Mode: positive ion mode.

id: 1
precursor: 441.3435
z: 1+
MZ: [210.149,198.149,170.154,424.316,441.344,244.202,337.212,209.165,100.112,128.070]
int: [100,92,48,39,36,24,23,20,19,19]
Ion C23H45N4O4+, likely [M+H]+ of C23H44N4O4; structure open. (p = 0.97). It comes off at 3.7 min.
Fragment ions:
100.112 = C6H14N+
128.070 = C6H10NO2+
170.154 = C10H20NO+
198.149 = C11H20NO2+
209.165 = C12H21N2O+
210.149 = C12H20NO2+
244.202 = C12H26N3O2+
424.316 = C23H42N3O4+
441.344 = C23H45N4O4+ precursor

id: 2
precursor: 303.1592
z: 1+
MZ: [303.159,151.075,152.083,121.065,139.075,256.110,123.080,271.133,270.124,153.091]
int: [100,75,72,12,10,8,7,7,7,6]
Composition C18H23O4+; not identified further. Class: Benzene and substituted derivatives. (p = 0.99). It comes off at 4.3 min.
Fragment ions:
121.065 = C8H9O+
123.080 = C8H11O+
139.075 = C8H11O2+
151.075 = C9H11O2+
152.083 = C9H12O2+•
153.091 = C9H13O2+
256.110 = C16H16O3+•
271.133 = C17H19O3+
303.159 = C18H23O4+ precursor

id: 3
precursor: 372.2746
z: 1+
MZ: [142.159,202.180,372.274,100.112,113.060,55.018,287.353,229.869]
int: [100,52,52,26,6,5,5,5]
Ion formula probably C20H38NO5+. (p = 0.66). It comes off at 4.4 min.
Fragment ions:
55.018 = C3H3O+
100.112 = C6H14N+
113.060 = C6H9O2+
142.159 = C9H20N+
202.180 = C11H24NO2+
372.274 = C20H38NO5+ precursor

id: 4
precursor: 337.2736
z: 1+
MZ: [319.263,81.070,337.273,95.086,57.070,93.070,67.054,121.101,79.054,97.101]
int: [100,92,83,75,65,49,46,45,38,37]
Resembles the [M+H]+ spectrum of FA 18:3;O (m/z 295.2268); the precursor differs by +C3H6. Likely C21H36O3, observed as [M+H]+. Treat the relationship as a lead only. It comes off at 4.7 min.
Fragment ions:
57.070 = C4H9+
67.054 = C5H7+
79.054 = C6H7+
81.070 = C6H9+
93.070 = C7H9+
95.086 = C7H11+
97.101 = C7H13+
121.101 = C9H13+
319.263 = C21H35O2+
337.273 = C21H37O3+ precursor

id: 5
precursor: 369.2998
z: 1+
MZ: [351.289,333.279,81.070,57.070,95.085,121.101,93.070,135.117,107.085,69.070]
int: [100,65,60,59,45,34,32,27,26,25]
Composition C22H41O4+; not identified further. (p = 0.99). It comes off at 5.0 min.
Fragment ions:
57.070 = C4H9+
69.070 = C5H9+
81.070 = C6H9+
93.070 = C7H9+
95.085 = C7H11+
107.085 = C8H11+
121.101 = C9H13+
135.117 = C10H15+
333.279 = C22H37O2+
351.289 = C22H39O3+

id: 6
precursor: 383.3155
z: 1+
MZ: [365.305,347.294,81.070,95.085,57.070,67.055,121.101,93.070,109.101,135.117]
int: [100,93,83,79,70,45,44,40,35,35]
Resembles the [M+H]+ spectrum of FA 22:1 (m/z 339.3258); the precursor differs by +CO2. Ion C23H43O4+, neutral C23H42O4. The scaffold is a hypothesis. It comes off at 5.2 min.
Fragment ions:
57.070 = C4H9+
67.055 = C5H7+
81.070 = C6H9+
93.070 = C7H9+
95.085 = C7H11+
109.101 = C8H13+
121.101 = C9H13+
135.117 = C10H15+
347.294 = C23H39O2+
365.305 = C23H41O3+

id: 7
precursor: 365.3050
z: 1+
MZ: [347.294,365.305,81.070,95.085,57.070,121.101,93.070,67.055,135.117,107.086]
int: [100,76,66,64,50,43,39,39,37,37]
Level 3: related to the [M+H-H2O]+ ion of 8-hydroxy-8-(3-octyloxiran-2-yl)octanoic acid, CCCCCCCCC1OC1C(O)CCCCCCC(=O)O, with +C5H8 (+68.0626 Da). That gives C23H41O3+. The formula is firmer than the structure. Co-elutes with scan 6, which gives this ion as a fragment: possibly formed in the source. It comes off at 5.2 min.
Fragment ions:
57.070 = C4H9+
67.055 = C5H7+
81.070 = C6H9+
93.070 = C7H9+
95.085 = C7H11+
107.086 = C8H11+
121.101 = C9H13+
135.117 = C10H15+
347.294 = C23H39O2+
365.305 = C23H41O3+ precursor

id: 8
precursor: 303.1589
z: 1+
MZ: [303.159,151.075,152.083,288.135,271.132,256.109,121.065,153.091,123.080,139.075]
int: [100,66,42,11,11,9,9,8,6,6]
Composition C18H23O4+; not identified further. Class: Benzene and substituted derivatives. (p = 0.99). It comes off at 5.5 min.
Fragment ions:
121.065 = C8H9O+
123.080 = C8H11O+
139.075 = C8H11O2+
151.075 = C9H11O2+
152.083 = C9H12O2+•
153.091 = C9H13O2+
256.109 = C16H16O3+•
271.132 = C17H19O3+
288.135 = C17H20O4+•
303.159 = C18H23O4+ precursor

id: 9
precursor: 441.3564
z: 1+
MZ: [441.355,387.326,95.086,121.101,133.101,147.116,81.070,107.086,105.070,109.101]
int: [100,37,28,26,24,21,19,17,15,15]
Formula only (level 4): C26H48O5, [M+H]+. It comes off at 5.7 min.
Fragment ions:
81.070 = C6H9+
95.086 = C7H11+
105.070 = C8H9+
107.086 = C8H11+
109.101 = C8H13+
121.101 = C9H13+
133.101 = C10H13+
147.116 = C11H15+
387.326 = C26H43O2+
441.355 = C26H49O5+ precursor

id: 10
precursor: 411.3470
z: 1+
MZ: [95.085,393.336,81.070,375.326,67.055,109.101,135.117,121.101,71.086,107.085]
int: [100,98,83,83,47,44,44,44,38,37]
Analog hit: MG 24:1 | [M+H]+ | delta -30.0470 | -C2H6. Ion C25H47O4+, neutral C25H46O4. The link is tentative. It comes off at 5.8 min.
Fragment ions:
67.055 = C5H7+
71.086 = C5H11+
81.070 = C6H9+
95.085 = C7H11+
107.085 = C8H11+
109.101 = C8H13+
121.101 = C9H13+
135.117 = C10H15+

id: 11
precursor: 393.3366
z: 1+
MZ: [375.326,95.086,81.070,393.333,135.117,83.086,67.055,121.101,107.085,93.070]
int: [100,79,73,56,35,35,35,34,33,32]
Unknown. It comes off at 5.8 min.

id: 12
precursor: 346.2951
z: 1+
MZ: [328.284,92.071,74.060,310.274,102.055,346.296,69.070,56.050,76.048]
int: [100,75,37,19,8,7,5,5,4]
Ion C19H40NO4+, likely [M+H]+ of C19H39NO4; structure open. (p = 0.98). It comes off at 6.5 min.
Fragment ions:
56.050 = C3H6N+
69.070 = C5H9+
74.060 = C3H8NO+
92.071 = C3H10NO2+
102.055 = C4H8NO2+
310.274 = C19H36NO2+
328.284 = C19H38NO3+
346.296 = C19H40NO4+ precursor
Structure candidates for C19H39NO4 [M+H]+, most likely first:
CCCCCCCCCCCCCCC(O)C(=O)NC(CO)CO (in silico): 14%
none of these: 86%

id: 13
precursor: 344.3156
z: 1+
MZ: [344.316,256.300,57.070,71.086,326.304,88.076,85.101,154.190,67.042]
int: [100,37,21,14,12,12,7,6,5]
Ion C20H42NO3+, likely [M+H]+ of C20H41NO3; structure open. (p = 0.85). It comes off at 6.7 min.
Fragment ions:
57.070 = C4H9+
71.086 = C5H11+
85.101 = C6H13+
88.076 = C4H10NO+
256.300 = C17H38N+
326.304 = C20H40NO2+
344.316 = C20H42NO3+ precursor

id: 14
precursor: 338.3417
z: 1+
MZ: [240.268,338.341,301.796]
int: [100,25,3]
Composition C22H44NO+; not identified further. (p = 0.98). It comes off at 6.8 min.
Fragment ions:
240.268 = C16H34N+
338.341 = C22H44NO+ precursor

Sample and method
Source given for the study: environmental samples
Mass spectrometer: Q Exactive
Preparation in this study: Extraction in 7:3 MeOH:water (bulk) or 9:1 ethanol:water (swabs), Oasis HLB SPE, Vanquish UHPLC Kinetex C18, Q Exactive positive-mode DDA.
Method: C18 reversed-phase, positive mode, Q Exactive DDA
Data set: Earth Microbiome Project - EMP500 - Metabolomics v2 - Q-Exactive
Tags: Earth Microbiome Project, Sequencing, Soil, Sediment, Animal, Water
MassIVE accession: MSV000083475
